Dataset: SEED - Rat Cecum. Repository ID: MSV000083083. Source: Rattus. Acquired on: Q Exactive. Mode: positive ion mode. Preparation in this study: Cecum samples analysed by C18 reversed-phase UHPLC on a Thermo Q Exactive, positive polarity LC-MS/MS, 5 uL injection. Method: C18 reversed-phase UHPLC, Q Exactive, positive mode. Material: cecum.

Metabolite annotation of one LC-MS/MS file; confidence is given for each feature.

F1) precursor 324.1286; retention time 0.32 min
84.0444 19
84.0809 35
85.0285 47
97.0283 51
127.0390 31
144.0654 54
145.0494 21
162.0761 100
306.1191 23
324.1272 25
Composition C12H22NO9+; not identified further.
Peaks: 84.0444 = C4H6NO+; 84.0809 = C5H10N+; 85.0285 = C4H5O2+; 97.0283 = C5H5O2+; 127.0390 = C6H7O3+ (C6H15NO6 lost); 144.0654 = C6H10NO3+ (C6H12O6 lost); 145.0494 = C6H9O4+ (C6H13NO5 lost); 162.0761 = C6H12NO4+ (C6H10O5 lost); 306.1191 = C12H20NO8+ (H2O lost); 324.1272 = C12H22NO9+ (precursor)

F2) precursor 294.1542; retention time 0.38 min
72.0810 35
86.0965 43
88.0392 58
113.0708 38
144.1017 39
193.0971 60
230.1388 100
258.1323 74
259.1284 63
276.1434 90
Composition C12H24NO7+; not identified further. Class: Carboxylic acids and derivatives.
Peaks: 72.0810 = C4H10N+; 86.0965 = C5H12N+; 88.0392 = C3H6NO2+; 144.1017 = C7H14NO2+ (C5H10O5 lost); 230.1388 = C11H20NO4+ (CH2O2 + H2O lost); 258.1323 = C12H20NO5+ (2 H2O lost); 276.1434 = C12H22NO6+ (H2O lost)

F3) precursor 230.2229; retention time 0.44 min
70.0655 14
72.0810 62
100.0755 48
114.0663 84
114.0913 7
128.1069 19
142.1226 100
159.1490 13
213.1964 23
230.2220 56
C12H28N3O+; most likely C12H27N3O as [M+H]+. No structure assigned. Class: Carboximidic acids and derivatives.
Candidates for C12H27N3O [M+H]+, with the chance of each: CCCCC(=O)NCCCNCCCCN (in silico) (0.11); CC(C)CC(=O)NCCCNCCCCN (in silico) (0.05); other (0.84)
Peaks: 70.0655 = C4H8N+ (C8H20N2O lost); 72.0810 = C4H10N+ (C8H18N2O lost); 100.0755 = C5H10NO+ (C7H18N2 lost); 114.0913 = C6H12NO+ (C6H16N2 lost); 128.1069 = C7H14NO+ (C5H14N2 lost); 142.1226 = C8H16NO+ (C4H12N2 lost); 159.1490 = C8H19N2O+ (C4H9N lost); 213.1964 = C12H25N2O+ (NH3 lost); 230.2220 = C12H28N3O+ (precursor)

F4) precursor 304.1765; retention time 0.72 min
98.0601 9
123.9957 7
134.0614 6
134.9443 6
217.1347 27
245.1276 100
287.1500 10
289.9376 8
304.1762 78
C15H22N5O2+; most likely C15H21N5O2 as [M+H]+. No structure assigned.
Candidates for C15H21N5O2 [M+H]+, with the chance of each: N=C(N)NCCCC1NC(=O)C(Cc2ccccc2)NC1=O (0.35); other (0.65)
Peaks: 98.0601 = C5H8NO+; 245.1276 = C14H17N2O2+ (CH5N3 lost); 287.1500 = C15H19N4O2+ (NH3 lost); 304.1762 = C15H22N5O2+ (precursor)

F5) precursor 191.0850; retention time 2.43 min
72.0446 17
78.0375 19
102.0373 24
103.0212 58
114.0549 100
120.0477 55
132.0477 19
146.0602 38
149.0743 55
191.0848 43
C7H15N2O2S+; most likely C7H14N2O2S as [M+H]+. No structure assigned.
Candidates for C7H14N2O2S [M+H]+, with the chance of each: S-[2-(3-aminopropanoylamino)ethyl] ethanethioate, CC(=O)SCCNC(=O)CCN (0.24); 3-acetamido-N-(2-sulfanylethyl)propanamide, CC(=O)NCCC(=O)NCCS (0.05); CC(=O)NCCC(=O)SCCN (in silico) (0.04); other (0.67)
Peaks: 72.0446 = C3H6NO+ (C4H9NOS lost); 78.0375 = C2H8NS+ (C5H7NO2 lost); 102.0373 = C4H8NS+ (C3H7NO2 lost); 103.0212 = C4H7OS+ (C3H8N2O lost); 114.0549 = C5H8NO2+ (C2H7NS lost); 120.0477 = C4H10NOS+ (C3H5NO lost); 132.0477 = C5H10NOS+ (C2H5NO lost); 149.0743 = C5H13N2OS+ (C2H2O lost); 191.0848 = C7H15N2O2S+ (precursor)

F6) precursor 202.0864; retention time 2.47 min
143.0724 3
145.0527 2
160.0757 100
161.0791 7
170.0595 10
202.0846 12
Composition C12H12NO2+; not identified further.
Peaks: 160.0757 = C10H10NO+ (C2H2O lost); 170.0595 = C11H8NO+ (CH4O lost); 202.0846 = C12H12NO2+ (precursor)

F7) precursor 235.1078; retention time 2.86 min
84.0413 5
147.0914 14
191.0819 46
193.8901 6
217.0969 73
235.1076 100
C12H15N2O3+; most likely C12H14N2O3 as [M+H]+. No structure assigned.
Candidates for C12H14N2O3 [M+H]+, with the chance of each: 4-(2-hydroxyethyl)-6,7-dimethyl-1H-quinoxaline-2,3-dione, Cc1cc2[nH]c(=O)c(=O)n(CCO)c2cc1C (0.12); other (0.88)
Peaks: 147.0914 = C9H11N2+ (C3H4O3 lost); 191.0819 = C10H11N2O2+ (C2H4O lost); 217.0969 = C12H13N2O2+ (H2O lost); 235.1076 = C12H15N2O3+ (precursor)

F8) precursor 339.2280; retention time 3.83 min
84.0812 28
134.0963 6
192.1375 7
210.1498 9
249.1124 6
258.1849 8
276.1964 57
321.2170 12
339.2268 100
C18H31N2O4+; most likely C18H30N2O4 as [M+H]+. No structure assigned.
Peaks: 84.0812 = C5H10N+; 134.0963 = C9H12N+; 192.1375 = C12H18NO+ (C6H13NO3 lost); 258.1849 = C17H24NO+ (CH7NO3 lost); 276.1964 = C17H26NO2+ (CH5NO2 lost); 321.2170 = C18H29N2O3+ (H2O lost); 339.2268 = C18H31N2O4+ (precursor)
